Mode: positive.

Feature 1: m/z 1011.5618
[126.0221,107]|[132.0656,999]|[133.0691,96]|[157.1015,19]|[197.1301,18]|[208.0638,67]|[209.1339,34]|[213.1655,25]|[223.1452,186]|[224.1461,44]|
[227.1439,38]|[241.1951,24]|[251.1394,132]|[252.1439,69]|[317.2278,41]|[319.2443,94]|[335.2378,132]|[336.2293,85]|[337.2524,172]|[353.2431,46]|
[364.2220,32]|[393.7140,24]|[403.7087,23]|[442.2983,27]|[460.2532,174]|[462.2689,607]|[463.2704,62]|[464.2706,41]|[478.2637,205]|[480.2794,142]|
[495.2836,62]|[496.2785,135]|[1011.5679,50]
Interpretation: Unknown. RT = 387 s

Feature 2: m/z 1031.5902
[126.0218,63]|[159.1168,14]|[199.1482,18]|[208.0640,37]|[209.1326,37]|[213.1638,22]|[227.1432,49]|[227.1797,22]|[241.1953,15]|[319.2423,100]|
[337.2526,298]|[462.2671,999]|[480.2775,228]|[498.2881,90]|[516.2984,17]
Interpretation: Ion formula C52H91N2O14S2+; adduct and structure open. Likely class: Steroids and steroid derivatives. RT = 387 s.
Possible structures for C26H45NO7S [2M+H]+ (probability): Taurocholic acid, CC(CCC(=O)NCCS(=O)(=O)O)C1CCC2C3C(O)CC4CC(O)CCC4(C)C3CC(O)C12C, p=0.30; something else, p=0.70
Peak assignments: 462.2671 C26H40NO4S+; 227.1432 C16H19O+; 126.0218 C2H8NO3S+

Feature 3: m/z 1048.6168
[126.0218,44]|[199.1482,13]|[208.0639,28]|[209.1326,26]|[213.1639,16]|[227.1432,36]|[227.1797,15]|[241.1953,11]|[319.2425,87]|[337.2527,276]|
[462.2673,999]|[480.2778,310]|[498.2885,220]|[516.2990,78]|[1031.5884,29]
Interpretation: Ion formula C52H94N3O14S2+; adduct and structure open. Another ion of the same compound would help confirm this. RT = 388 s.
Peak assignments: 516.2990 C26H46NO7S+; 498.2885 C26H44NO6S+; 480.2778 C26H42NO5S+; 126.0218 C2H8NO3S+

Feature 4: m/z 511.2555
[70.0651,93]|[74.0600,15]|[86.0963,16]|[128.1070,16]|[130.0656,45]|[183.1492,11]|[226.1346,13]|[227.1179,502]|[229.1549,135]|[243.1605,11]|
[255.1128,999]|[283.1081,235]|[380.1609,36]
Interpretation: Ion C27H35N4O6+, likely [M+H]+ of C27H34N4O6; structure open. RT = 392 s.
Peak assignments: 283.1081 C16H15N2O3+; 255.1128 C15H15N2O2+; 229.1549 C11H21N2O3+; 227.1179 C14H15N2O+; 130.0656 C9H8N+; 70.0651 C4H8N+

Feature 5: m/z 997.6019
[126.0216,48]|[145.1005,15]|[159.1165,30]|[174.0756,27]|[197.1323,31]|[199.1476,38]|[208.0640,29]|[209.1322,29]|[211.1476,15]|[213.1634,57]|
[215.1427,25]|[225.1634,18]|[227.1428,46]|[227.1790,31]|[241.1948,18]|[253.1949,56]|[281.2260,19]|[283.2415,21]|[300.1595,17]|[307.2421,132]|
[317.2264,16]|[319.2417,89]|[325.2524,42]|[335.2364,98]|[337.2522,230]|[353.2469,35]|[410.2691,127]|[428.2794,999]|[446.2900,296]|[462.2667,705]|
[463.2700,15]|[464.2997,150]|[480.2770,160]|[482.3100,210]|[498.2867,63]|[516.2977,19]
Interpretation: Unassigned. RT = 399 s

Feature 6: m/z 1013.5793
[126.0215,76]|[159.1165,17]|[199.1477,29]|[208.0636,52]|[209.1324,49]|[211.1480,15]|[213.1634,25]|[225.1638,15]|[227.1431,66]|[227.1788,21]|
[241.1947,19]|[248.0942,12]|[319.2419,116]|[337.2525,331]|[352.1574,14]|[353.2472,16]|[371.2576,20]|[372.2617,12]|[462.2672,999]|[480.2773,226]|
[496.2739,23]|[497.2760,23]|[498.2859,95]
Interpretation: Ion formula C52H89N2O13S2+; adduct and structure open. Another ion of the same compound would help confirm this. RT = 395 s.
Peak assignments: 462.2672 C26H40NO4S+; 227.1431 C16H19O+; 208.0636 C7H14NO4S+; 126.0215 C2H8NO3S+

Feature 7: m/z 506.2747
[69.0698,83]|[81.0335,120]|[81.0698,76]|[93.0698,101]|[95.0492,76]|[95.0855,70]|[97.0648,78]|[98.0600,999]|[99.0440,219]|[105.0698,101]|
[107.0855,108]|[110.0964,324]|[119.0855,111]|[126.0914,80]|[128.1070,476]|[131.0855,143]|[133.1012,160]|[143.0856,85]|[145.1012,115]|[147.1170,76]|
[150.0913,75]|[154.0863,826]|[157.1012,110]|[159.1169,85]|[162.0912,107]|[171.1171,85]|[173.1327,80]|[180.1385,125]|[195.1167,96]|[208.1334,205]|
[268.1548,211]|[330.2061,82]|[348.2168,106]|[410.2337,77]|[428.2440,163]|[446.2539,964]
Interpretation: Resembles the [M+H-2H2O]+ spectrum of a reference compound (CC(=O)OC(C)C=CC(=O)NC1CC(C)C(CC=C(C)C=CC2OC(C)(O)CC3(CO3)C2O)OC1C, m/z 472.2694); the precursor differs by +H2O2. (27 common, 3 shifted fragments) Ion formula C27H40NO8+. Treat the relationship as a lead only. RT = 396 s.
Peak assignments: 446.2539 C25H36NO6+ (C2H4O2 lost); 428.2440 C25H34NO5+ (C2H6O3 lost); 348.2168 C20H30NO4+; 268.1548 C14H22NO4+; 208.1334 C12H18NO2+; 195.1167 C15H15+; 180.1385 C11H18NO+; 162.0912 C10H12NO+; 157.1012 C12H13+; 154.0863 C8H12NO2+; 145.1012 C11H13+; 143.0856 C11H11+; 131.0855 C10H11+; 128.1070 C7H14NO+; 126.0914 C7H12NO+; 119.0855 C9H11+; 110.0964 C7H12N+; 105.0698 C8H9+; 99.0440 C5H7O2+; 98.0600 C5H8NO+; 97.0648 C6H9O+; 95.0492 C6H7O+; 93.0698 C7H9+; 81.0698 C6H9+; 81.0335 C5H5O+; 69.0698 C5H9+

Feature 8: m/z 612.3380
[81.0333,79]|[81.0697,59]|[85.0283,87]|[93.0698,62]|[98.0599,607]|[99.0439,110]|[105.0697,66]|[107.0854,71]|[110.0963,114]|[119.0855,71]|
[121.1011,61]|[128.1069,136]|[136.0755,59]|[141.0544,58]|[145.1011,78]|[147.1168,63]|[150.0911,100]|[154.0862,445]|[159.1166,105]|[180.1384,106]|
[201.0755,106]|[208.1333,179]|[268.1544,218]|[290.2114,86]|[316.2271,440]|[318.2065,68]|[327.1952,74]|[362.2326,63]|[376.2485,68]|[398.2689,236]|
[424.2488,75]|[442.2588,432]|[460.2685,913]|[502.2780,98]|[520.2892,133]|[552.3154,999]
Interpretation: Ion formula C31H50NO11+; adduct and structure open. RT = 389 s.
Peak assignments: 552.3154 C29H46NO9+ (C2H4O2 lost); 520.2892 C28H42NO8+ (C3H8O3 lost); 460.2685 C26H38NO6+; 398.2689 C25H36NO3+; 376.2485 C22H34NO4+; 362.2326 C21H32NO4+; 327.1952 C21H27O3+; 318.2065 C19H28NO3+; 316.2271 C20H30NO2+; 290.2114 C18H28NO2+; 268.1544 C14H22NO4+; 208.1333 C12H18NO2+; 201.0755 C9H13O5+; 180.1384 C11H18NO+; 159.1166 C12H15+; 154.0862 C8H12NO2+; 150.0911 C9H12NO+; 147.1168 C11H15+; 145.1011 C11H13+; 141.0544 C7H9O3+; 136.0755 C8H10NO+; 128.1069 C7H14NO+; 121.1011 C9H13+; 119.0855 C9H11+; 110.0963 C7H12N+; 107.0854 C8H11+; 105.0697 C8H9+; 99.0439 C5H7O2+; 98.0599 C5H8NO+; 93.0698 C7H9+; 85.0283 C4H5O2+; 81.0697 C6H9+; 81.0333 C5H5O+

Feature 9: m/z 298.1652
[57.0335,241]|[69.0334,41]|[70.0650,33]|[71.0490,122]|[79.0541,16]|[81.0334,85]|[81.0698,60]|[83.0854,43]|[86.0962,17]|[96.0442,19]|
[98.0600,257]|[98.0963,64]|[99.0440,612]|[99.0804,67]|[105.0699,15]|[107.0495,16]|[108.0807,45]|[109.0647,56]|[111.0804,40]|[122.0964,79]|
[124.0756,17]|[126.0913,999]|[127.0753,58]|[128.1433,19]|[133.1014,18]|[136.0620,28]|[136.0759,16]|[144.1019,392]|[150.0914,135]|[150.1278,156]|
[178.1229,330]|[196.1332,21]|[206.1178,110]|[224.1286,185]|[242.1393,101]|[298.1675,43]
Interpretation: Ion formula C15H24NO5+; adduct and structure open. RT = 398 s.
Peak assignments: 298.1675 C15H24NO5+ precursor; 242.1393 C12H20NO4+ (C3H4O lost); 224.1286 C12H18NO3+ (C3H6O2 lost); 206.1178 C12H16NO2+ (C3H8O3 lost); 178.1229 C11H16NO+; 150.1278 C10H16N+; 150.0914 C9H12NO+; 144.1019 C7H14NO2+; 127.0753 C7H11O2+; 126.0913 C7H12NO+; 122.0964 C8H12N+; 111.0804 C7H11O+; 109.0647 C7H9O+; 108.0807 C7H10N+; 99.0804 C6H11O+; 99.0440 C5H7O2+; 98.0963 C6H12N+; 98.0600 C5H8NO+; 83.0854 C6H11+; 81.0698 C6H9+; 81.0334 C5H5O+; 71.0490 C4H7O+; 69.0334 C4H5O+; 57.0335 C3H5O+

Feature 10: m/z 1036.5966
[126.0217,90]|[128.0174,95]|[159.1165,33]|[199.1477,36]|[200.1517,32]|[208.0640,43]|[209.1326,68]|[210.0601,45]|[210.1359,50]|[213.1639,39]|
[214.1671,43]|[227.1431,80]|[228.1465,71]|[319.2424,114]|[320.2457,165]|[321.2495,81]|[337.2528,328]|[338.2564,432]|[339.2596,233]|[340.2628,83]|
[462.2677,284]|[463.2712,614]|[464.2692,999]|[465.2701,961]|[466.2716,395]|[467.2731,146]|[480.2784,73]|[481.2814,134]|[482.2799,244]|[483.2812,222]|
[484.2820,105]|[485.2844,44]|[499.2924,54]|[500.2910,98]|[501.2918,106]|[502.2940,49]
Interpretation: Not annotated. RT = 389 s

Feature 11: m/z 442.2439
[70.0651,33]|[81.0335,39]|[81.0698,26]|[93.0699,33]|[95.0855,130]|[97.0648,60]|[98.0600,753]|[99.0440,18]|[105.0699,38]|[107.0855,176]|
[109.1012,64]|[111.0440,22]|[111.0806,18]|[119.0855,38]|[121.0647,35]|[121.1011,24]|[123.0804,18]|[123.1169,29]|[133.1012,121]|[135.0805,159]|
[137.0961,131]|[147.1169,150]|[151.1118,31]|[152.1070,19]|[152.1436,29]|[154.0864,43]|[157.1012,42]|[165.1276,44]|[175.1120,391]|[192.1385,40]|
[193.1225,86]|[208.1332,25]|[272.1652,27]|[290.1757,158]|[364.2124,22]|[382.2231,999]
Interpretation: Ion formula C22H36NO8+; adduct and structure open. RT = 394 s.
Peak assignments: 382.2231 C20H32NO6+ (C2H4O2 lost); 290.1757 C17H24NO3+; 193.1225 C12H17O2+; 175.1120 C12H15O+; 165.1276 C11H17O+; 157.1012 C12H13+; 154.0864 C8H12NO2+; 147.1169 C11H15+; 137.0961 C9H13O+; 135.0805 C9H11O+; 133.1012 C10H13+; 109.1012 C8H13+; 107.0855 C8H11+; 98.0600 C5H8NO+; 97.0648 C6H9O+; 95.0855 C7H11+

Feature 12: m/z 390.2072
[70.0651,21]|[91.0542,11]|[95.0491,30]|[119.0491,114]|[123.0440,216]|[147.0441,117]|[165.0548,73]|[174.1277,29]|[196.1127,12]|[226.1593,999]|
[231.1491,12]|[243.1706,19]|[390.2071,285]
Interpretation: Tentative composition C25H28NO3+. RT = 395 s.
Peak assignments: 390.2071 C25H28NO3+ precursor; 226.1593 C16H20N+; 165.0548 C9H9O3+; 147.0441 C9H7O2+; 123.0440 C7H7O2+; 119.0491 C8H7O+

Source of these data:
Organism: Burkholderia
Instrument: Orbitrap ID-X
Method: Orbitrap ID-X LC-MS/MS
Extract: butanol
Medium: 2S4G
Study: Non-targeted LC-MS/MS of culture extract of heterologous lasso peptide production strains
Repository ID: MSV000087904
